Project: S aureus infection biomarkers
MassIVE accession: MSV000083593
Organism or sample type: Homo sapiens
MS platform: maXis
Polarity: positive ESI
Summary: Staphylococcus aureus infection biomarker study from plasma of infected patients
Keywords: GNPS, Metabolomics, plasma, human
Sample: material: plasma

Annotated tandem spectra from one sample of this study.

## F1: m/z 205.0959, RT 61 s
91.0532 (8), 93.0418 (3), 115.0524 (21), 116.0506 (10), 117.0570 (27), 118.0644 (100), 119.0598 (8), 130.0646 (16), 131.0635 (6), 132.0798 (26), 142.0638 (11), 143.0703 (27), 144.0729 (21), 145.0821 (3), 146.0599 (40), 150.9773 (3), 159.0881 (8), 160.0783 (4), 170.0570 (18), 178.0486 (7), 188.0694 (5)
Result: C11H12N2O2, [M+H]+: Tryptophan or an isomer (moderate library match). NC(Cc1c[nH]c2ccccc12)C(=O)O.
Assigned peaks: 91.0532 C7H7+ | 115.0524 C9H7+ loss of C2H6N2O2 | 118.0644 C8H8N+ loss of C3H5NO2 | 130.0646 C9H8N+ loss of C2H5NO2 | 132.0798 C9H10N+ loss of C2H3NO2 | 142.0638 C10H8N+ loss of CH5NO2 | 146.0599 C9H8NO+ loss of C2H5NO | 188.0694 C11H10NO2+ loss of NH3

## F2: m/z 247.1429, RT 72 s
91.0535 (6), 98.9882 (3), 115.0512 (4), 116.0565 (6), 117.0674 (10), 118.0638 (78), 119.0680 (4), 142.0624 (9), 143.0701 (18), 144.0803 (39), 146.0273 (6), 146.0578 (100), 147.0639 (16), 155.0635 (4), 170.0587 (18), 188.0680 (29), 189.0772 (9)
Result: The ion is C14H19N2O2+. Class: Carboxylic acids and derivatives.
Assigned peaks: 91.0535 C7H7+ | 118.0638 C8H8N+ | 144.0803 C10H10N+ | 146.0578 C9H8NO+ | 170.0587 C11H8NO+ loss of C3H11NO | 188.0680 C11H10NO2+ loss of C3H9N

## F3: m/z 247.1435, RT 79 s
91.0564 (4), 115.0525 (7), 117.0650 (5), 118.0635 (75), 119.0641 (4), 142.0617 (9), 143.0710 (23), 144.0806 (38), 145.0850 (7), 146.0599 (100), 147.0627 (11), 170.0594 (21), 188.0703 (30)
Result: The ion is C14H19N2O2+. Class: Carboxylic acids and derivatives.
Assigned peaks: 115.0525 C9H7+ | 117.0650 C4H9N2O2+ | 118.0635 C8H8N+ | 144.0806 C10H10N+ | 146.0599 C9H8NO+ | 170.0594 C11H8NO+ loss of C3H11NO | 188.0703 C11H10NO2+ loss of C3H9N

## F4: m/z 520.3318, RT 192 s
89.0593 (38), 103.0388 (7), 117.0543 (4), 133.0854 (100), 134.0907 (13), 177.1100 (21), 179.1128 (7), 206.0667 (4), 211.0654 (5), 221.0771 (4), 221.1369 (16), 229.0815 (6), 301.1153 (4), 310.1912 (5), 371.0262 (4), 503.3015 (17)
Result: C22H46O12, [M+NH4]+: undecaethylene glycol or an isomer (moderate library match). OCCOCCOCCOCCOCCOCCOCCOCCOCCOCCOCCO.
Assigned peaks: 89.0593 C4H9O2+ | 133.0854 C6H13O3+ | 177.1100 C8H17O4+ | 221.1369 C10H21O5+ | 503.3015 C22H47O12+ loss of NH3

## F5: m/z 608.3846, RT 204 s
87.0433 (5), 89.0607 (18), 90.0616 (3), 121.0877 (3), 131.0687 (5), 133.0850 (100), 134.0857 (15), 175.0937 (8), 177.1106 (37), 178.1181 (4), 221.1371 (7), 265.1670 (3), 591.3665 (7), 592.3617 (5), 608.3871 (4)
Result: Level 3: C26H54O14 | [M+NH4]+ | HO-PEG13-OH or isomer | OCCOCCOCCOCCOCCOCCOCCOCCOCCOCCOCCOCCOCCO.
Assigned peaks: 87.0433 C4H7O2+ | 133.0850 C6H13O3+ | 177.1106 C8H17O4+ | 221.1371 C10H21O5+ | 608.3871 C26H58NO14+ (precursor)

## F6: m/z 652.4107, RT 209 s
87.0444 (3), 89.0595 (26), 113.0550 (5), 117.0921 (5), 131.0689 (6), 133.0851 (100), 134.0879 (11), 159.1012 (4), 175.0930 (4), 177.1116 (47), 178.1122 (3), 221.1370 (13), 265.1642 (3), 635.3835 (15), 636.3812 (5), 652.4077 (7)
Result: Formula C28H58O15, ion [M+NH4]+. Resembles HO-PEG14-OH (OCCOCCOCCOCCOCCOCCOCCOCCOCCOCCOCCOCCOCCOCCO) but not peak for peak; possibly an isomer.
Assigned peaks: 87.0444 C4H7O2+ | 89.0595 C4H9O2+ | 131.0689 C6H11O3+ | 133.0851 C6H13O3+ | 177.1116 C8H17O4+ | 221.1370 C10H21O5+ | 652.4077 C28H62NO15+ (precursor)

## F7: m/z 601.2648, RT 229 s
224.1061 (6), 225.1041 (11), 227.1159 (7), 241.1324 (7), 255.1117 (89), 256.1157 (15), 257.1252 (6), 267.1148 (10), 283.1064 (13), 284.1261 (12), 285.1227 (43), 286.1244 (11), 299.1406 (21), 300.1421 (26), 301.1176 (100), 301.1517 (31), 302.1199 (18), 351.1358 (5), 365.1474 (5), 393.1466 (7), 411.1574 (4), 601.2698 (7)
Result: C33H37N4O7+; most likely C33H36N4O7 as [M+H]+. No structure assigned. Class: Tetrapyrroles and derivatives.
Assigned peaks: 224.1061 C15H14NO+ | 227.1159 C14H15N2O+ | 241.1324 C15H17N2O+ | 255.1117 C15H15N2O2+ | 257.1252 C15H17N2O2+ | 283.1064 C16H15N2O3+ | 284.1261 C17H18NO3+ | 285.1227 C16H17N2O3+ | 299.1406 C22H19O+ | 300.1421 C14H22NO6+ | 301.1176 C16H17N2O4+ | 301.1517 C17H21N2O3+ | 351.1358 C25H19O2+ | 365.1474 C21H21N2O4+ | 393.1466 C27H21O3+ | 411.1574 C27H23O4+

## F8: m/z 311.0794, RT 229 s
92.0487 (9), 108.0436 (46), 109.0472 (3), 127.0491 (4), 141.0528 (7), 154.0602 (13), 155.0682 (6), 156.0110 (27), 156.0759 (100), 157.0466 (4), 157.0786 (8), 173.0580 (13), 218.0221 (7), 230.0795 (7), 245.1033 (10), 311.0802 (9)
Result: The ion is C12H15N4O4S+. Class: Benzene and substituted derivatives.
Assigned peaks: 92.0487 C6H6N+ | 108.0436 C6H6NO+ | 141.0528 C7H9O3+ | 154.0602 C6H8N3O2+ | 156.0110 C6H6NO2S+ | 156.0759 C6H10N3O2+ | 218.0221 C6H8N3O4S+ loss of C6H7N | 245.1033 C12H13N4O2+ loss of H2O2S | 311.0802 C12H15N4O4S+ (precursor)

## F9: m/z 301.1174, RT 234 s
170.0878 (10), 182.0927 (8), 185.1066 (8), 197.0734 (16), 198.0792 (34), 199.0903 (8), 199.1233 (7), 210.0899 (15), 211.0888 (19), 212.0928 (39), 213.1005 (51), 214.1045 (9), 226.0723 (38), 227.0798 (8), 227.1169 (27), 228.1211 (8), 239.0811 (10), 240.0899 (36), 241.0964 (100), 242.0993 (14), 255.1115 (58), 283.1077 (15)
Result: C16H17N2O4+; most likely C16H16N2O4 as [M+H]+. No structure assigned.
Assigned peaks: 185.1066 C12H13N2+ | 199.1233 C13H15N2+ | 210.0899 C14H12NO+ loss of C2H5NO3 | 213.1005 C13H13N2O+ loss of C3H4O3 | 227.0798 C13H11N2O2+ loss of C3H6O2 | 227.1169 C14H15N2O+ loss of C2H2O3 | 239.0811 C14H11N2O2+ loss of C2H6O2 | 241.0964 C14H13N2O2+ loss of C2H4O2 | 255.1115 C15H15N2O2+ loss of CH2O2 | 283.1077 C16H15N2O3+ loss of H2O

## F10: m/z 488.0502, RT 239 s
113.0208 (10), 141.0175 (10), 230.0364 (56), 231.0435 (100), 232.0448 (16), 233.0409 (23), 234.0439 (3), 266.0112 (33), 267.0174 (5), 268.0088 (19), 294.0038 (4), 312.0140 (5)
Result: C20H20Cl2NO9+; most likely C20H19Cl2NO9 as [M+H]+. No structure assigned. Class: Organooxygen compounds.
Assigned peaks: 141.0175 C6H5O4+ | 230.0364 C13H9ClNO+ | 233.0409 C6H14ClO7+ | 266.0112 C13H10Cl2NO+ | 268.0088 C10H6NO8+

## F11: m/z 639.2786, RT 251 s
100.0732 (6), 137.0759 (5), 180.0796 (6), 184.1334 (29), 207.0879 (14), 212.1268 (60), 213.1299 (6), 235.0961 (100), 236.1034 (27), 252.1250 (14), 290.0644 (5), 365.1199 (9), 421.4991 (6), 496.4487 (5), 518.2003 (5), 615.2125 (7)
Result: No annotation.

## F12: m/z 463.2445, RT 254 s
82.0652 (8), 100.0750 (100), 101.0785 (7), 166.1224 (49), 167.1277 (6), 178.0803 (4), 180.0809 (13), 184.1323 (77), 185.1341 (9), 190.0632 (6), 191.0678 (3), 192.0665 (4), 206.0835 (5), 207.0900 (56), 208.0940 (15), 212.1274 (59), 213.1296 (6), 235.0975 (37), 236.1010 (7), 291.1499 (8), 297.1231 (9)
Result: C25H31N6O3+; most likely C25H30N6O3 as [M+H]+. No structure assigned.
Assigned peaks: 82.0652 C5H8N+ | 100.0750 C5H10NO+ | 166.1224 C10H16NO+ | 180.0809 C13H10N+ | 184.1323 C10H18NO2+ | 190.0632 C14H8N+ | 207.0900 C14H11N2+ | 212.1274 C11H18NO3+ | 235.0975 C14H11N4+

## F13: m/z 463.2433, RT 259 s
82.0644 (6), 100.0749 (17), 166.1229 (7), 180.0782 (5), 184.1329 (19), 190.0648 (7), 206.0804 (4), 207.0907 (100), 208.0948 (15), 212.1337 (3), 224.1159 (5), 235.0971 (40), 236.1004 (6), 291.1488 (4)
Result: C25H31N6O3+; most likely C25H30N6O3 as [M+H]+. No structure assigned.
Assigned peaks: 82.0644 C5H8N+ | 100.0749 C5H10NO+ | 166.1229 C10H16NO+ | 180.0782 C13H10N+ | 184.1329 C10H18NO2+ | 190.0648 C14H8N+ | 206.0804 C11H12NO3+ | 207.0907 C14H11N2+ | 224.1159 C14H14N3+ | 235.0971 C14H11N4+ | 291.1488 C19H19N2O+

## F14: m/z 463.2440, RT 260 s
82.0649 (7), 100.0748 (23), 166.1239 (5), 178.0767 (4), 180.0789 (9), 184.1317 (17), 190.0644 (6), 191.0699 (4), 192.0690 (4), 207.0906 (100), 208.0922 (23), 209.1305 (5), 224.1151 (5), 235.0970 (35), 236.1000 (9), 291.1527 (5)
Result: C25H31N6O3+; most likely C25H30N6O3 as [M+H]+. No structure assigned.
Assigned peaks: 82.0649 C5H8N+ | 100.0748 C5H10NO+ | 180.0789 C13H10N+ | 184.1317 C10H18NO2+ | 190.0644 C14H8N+ | 191.0699 C11H11O3+ | 207.0906 C14H11N2+ | 209.1305 C16H17+ | 224.1151 C14H14N3+ | 235.0970 C14H11N4+ | 291.1527 C13H19N6O2+

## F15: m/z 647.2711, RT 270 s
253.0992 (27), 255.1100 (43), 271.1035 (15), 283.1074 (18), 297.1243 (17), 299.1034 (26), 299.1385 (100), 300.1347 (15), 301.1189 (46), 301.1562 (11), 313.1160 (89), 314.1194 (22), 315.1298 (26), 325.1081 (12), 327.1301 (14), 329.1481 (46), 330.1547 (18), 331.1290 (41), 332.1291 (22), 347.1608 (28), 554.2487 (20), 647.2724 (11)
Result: Unknown.

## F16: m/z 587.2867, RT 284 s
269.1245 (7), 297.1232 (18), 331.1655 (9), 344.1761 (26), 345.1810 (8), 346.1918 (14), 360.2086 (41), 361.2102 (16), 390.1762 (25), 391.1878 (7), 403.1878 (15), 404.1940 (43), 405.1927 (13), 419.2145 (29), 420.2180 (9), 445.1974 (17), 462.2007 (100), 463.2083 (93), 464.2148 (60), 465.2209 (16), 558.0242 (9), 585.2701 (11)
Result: C33H39N4O6+; most likely C33H38N4O6 as [M+H]+. No structure assigned. Class: Tetrapyrroles and derivatives.
Possible structures for C33H38N4O6 [M+H]+ (probability): C=CC1=C(C)C(=O)NC1=CC1=NC(=Cc2[nH]c(CC3NC(=O)C(CC)=C3C)c(C)c2CCC(=O)O)C(CCC(=O)O)=C1C (in silico) 0.12 | none of these 0.88
Assigned peaks: 344.1761 C22H22N3O+ | 346.1918 C22H24N3O+ | 360.2086 C16H30N3O6+ | 403.1878 C26H27O4+ | 404.1940 C24H26N3O3+ | 419.2145 C22H31N2O6+ | 445.1974 C28H29O5+ | 463.2083 C28H31O6+ | 464.2148 C26H30N3O5+

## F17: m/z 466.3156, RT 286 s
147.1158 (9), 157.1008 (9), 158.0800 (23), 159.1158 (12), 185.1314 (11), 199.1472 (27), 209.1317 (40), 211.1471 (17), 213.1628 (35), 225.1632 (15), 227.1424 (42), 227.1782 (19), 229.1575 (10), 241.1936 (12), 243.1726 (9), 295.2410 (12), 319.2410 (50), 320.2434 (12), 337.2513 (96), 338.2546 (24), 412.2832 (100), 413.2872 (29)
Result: glycocholic acid, C26H43NO6, [M+H]+, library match (level 2). SMILES CC(CCC(=O)NCC(=O)O)C1CCC2C3C(O)CC4CC(O)CCC4(C)C3CC(O)C12C.
Assigned peaks: 147.1158 C11H15+ | 157.1008 C12H13+ | 158.0800 C7H12NO3+ | 159.1158 C12H15+ | 185.1314 C14H17+ | 199.1472 C15H19+ | 209.1317 C16H17+ | 211.1471 C16H19+ | 213.1628 C16H21+ | 225.1632 C17H21+ | 227.1424 C16H19O+ | 227.1782 C17H23+ | 229.1575 C16H21O+ | 241.1936 C18H25+ | 243.1726 C17H23O+ | 319.2410 C24H31+ | 337.2513 C24H33O+ | 412.2832 C26H38NO3+ loss of 3 H2O

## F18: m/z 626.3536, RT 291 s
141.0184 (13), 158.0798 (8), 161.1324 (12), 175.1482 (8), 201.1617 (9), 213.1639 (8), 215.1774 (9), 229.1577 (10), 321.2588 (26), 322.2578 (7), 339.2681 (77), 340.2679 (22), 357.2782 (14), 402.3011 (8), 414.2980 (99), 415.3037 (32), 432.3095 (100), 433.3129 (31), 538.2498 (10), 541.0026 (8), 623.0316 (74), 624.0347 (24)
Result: C32H52NO11+; most likely C32H51NO11 as [M+H]+. No structure assigned. Class: Steroids and steroid derivatives.
Possible structures for C32H51NO11 [M+H]+ (probability): Glycochenodeoxycholic acid 3-glucuronide, CC(CCC(=O)NCC(=O)O)C1CCC2C3C(O)CC4CC(OC5OC(C(=O)O)C(O)C(O)C5O)CCC4(C)C3CCC12C 0.23 | CC(CCC(=O)NCC(=O)O)C1CCC2C3CCC4CC(OC5OC(C(=O)O)C(O)C(O)C5O)CCC4(C)C3CC(O)C12C (in silico) 0.08 | none of these 0.69
Assigned peaks: 141.0184 C6H5O4+ | 158.0798 C7H12NO3+ | 161.1324 C12H17+ | 175.1482 C13H19+ | 201.1617 C15H21+ | 213.1639 C16H21+ | 215.1774 C16H23+ | 229.1577 C16H21O+ | 322.2578 C16H36NO5+ | 339.2681 C24H35O+ | 357.2782 C24H37O2+ | 402.3011 C25H40NO3+ | 414.2980 C26H40NO3+ | 432.3095 C26H42NO4+

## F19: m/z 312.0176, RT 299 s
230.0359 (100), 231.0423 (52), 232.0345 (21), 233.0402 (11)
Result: [M+H]+ of C14H11Cl2NO3: 5-Hydroxy Diclofenac, O=C(O)Cc1cc(O)ccc1Nc1c(Cl)cccc1Cl, or an isomer much like it. Class: Benzene and substituted derivatives.
Possible structures for C14H11Cl2NO3 [M+H]+ (probability): 4`-Hydroxy Diclofenac, O=C(O)Cc1ccccc1Nc1c(Cl)cc(O)cc1Cl 0.30 | 5-Hydroxy Diclofenac, O=C(O)Cc1cc(O)ccc1Nc1c(Cl)cccc1Cl 0.11 | 3'-hydroxydiclofenac, O=C(O)Cc1ccccc1Nc1c(Cl)ccc(O)c1Cl 0.07 | none of these 0.52
Assigned peaks: 230.0359 C13H9ClNO+ loss of CH3ClO2

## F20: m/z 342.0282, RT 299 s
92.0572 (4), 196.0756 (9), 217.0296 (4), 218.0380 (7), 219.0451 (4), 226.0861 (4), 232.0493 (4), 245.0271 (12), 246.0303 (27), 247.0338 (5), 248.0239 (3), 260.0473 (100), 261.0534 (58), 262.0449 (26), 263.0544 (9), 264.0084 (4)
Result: C15H14Cl2NO4+; most likely C15H13Cl2NO4 as [M+H]+. No structure assigned. Class: Benzene and substituted derivatives.
Possible structures for C15H13Cl2NO4 [M+H]+ (probability): 3'-hydroxy-4'-methoxydiclofenac, COc1cc(Cl)c(Nc2ccccc2CC(=O)O)c(Cl)c1O 0.25 | COc1cc(Cl)c(Nc2ccc(O)cc2CC(=O)O)c(Cl)c1 (in silico) 0.06 | COc1ccc(Nc2c(Cl)cc(O)cc2Cl)c(CC(=O)O)c1 (in silico) 0.05 | none of these 0.64
Assigned peaks: 196.0756 C13H10NO+ | 226.0861 C14H12NO2+ | 232.0493 C13H11ClNO+ | 246.0303 C13H9ClNO2+ loss of C2H5ClO2 | 260.0473 C14H11ClNO2+ loss of CH3ClO2

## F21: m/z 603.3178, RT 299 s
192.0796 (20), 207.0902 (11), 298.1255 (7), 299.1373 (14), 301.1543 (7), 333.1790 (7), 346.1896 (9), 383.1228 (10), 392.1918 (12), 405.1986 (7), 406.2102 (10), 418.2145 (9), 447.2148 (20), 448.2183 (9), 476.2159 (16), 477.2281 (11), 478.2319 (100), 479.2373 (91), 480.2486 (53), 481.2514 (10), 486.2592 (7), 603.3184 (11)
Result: C34H43N4O6+; most likely C34H42N4O6 as [M+H]+. No structure assigned. Class: Tetrapyrroles and derivatives.
Assigned peaks: 192.0796 C14H10N+ | 207.0902 C14H11N2+ | 298.1255 C14H20NO6+ | 299.1373 C17H19N2O3+ | 333.1790 C18H25N2O4+ | 346.1896 C22H24N3O+ | 405.1986 C21H29N2O6+ | 406.2102 C24H28N3O3+ | 447.2148 C28H31O5+ | 479.2373 C29H35O6+ | 603.3184 C34H43N4O6+ (precursor)

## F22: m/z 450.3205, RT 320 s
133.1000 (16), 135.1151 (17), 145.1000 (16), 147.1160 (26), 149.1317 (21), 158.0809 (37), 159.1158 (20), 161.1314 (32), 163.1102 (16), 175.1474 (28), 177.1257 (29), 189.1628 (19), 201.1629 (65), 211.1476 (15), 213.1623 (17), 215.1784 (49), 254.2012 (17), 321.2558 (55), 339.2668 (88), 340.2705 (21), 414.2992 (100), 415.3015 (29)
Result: The ion is C26H44NO5+. Class: Steroids and steroid derivatives. Possibly formed in the source.
Assigned peaks: 133.1000 C10H13+ | 135.1151 C10H15+ | 145.1000 C11H13+ | 147.1160 C11H15+ | 149.1317 C11H17+ | 158.0809 C7H12NO3+ | 159.1158 C12H15+ | 161.1314 C12H17+ | 163.1102 C11H15O+ | 175.1474 C13H19+ | 177.1257 C12H17O+ | 189.1628 C14H21+ | 201.1629 C15H21+ | 211.1476 C16H19+ | 213.1623 C16H21+ | 215.1784 C16H23+ | 321.2558 C24H33+ | 339.2668 C24H35O+ | 414.2992 C26H40NO3+ loss of 2 H2O

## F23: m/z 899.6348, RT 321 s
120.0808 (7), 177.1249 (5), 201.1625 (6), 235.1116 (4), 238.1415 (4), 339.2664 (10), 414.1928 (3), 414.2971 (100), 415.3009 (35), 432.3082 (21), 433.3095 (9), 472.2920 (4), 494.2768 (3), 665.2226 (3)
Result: The ion is C52H87N2O10+. Class: Steroids and steroid derivatives.
Possible structures for C26H43NO5 [2M+H]+ (probability): Glycoursodeoxycholic acid, CC(CCC(=O)NCC(=O)O)C1CCC2C3C(O)CC4CC(O)CCC4(C)C3CCC12C 0.30 | glycodeoxycholic acid, CC(CCC(=O)NCC(=O)O)C1CCC2C3CCC4CC(O)CCC4(C)C3CC(O)C12C 0.06 | Glycohyodeoxycholic acid, CC(CCC(=O)NCC(=O)O)C1CCC2C3CC(O)C4CC(O)CCC4(C)C3CCC12C 0.05 | none of these 0.59
Assigned peaks: 120.0808 C8H10N+ | 177.1249 C12H17O+ | 201.1625 C15H21+ | 238.1415 C13H20NO3+ | 339.2664 C24H35O+ | 414.2971 C26H40NO3+ | 432.3082 C26H42NO4+

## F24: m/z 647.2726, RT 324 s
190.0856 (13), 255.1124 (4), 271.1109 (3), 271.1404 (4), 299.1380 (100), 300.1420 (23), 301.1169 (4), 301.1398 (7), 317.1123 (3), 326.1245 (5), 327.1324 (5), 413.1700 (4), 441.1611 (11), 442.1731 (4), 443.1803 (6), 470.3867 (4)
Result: No annotation.

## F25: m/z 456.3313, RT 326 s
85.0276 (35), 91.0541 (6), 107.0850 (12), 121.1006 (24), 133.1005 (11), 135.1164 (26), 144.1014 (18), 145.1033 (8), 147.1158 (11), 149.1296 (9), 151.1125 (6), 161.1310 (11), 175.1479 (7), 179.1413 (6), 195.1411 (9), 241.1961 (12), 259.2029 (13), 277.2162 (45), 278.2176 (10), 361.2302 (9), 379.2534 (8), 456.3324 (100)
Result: Fragments are those of a acylcarnitine. Mass fits CAR 18:2;O2, C25H45NO6, as [M+H]+.
Assigned peaks: 85.0276 C4H5O2+ | 91.0541 C7H7+ | 107.0850 C8H11+ | 121.1006 C9H13+ | 133.1005 C10H13+ | 135.1164 C10H15+ | 144.1014 C7H14NO2+ | 147.1158 C11H15+ | 161.1310 C12H17+ | 175.1479 C13H19+ | 179.1413 C12H19O+ | 277.2162 C18H29O2+ | 456.3324 C25H46NO6+ (precursor)
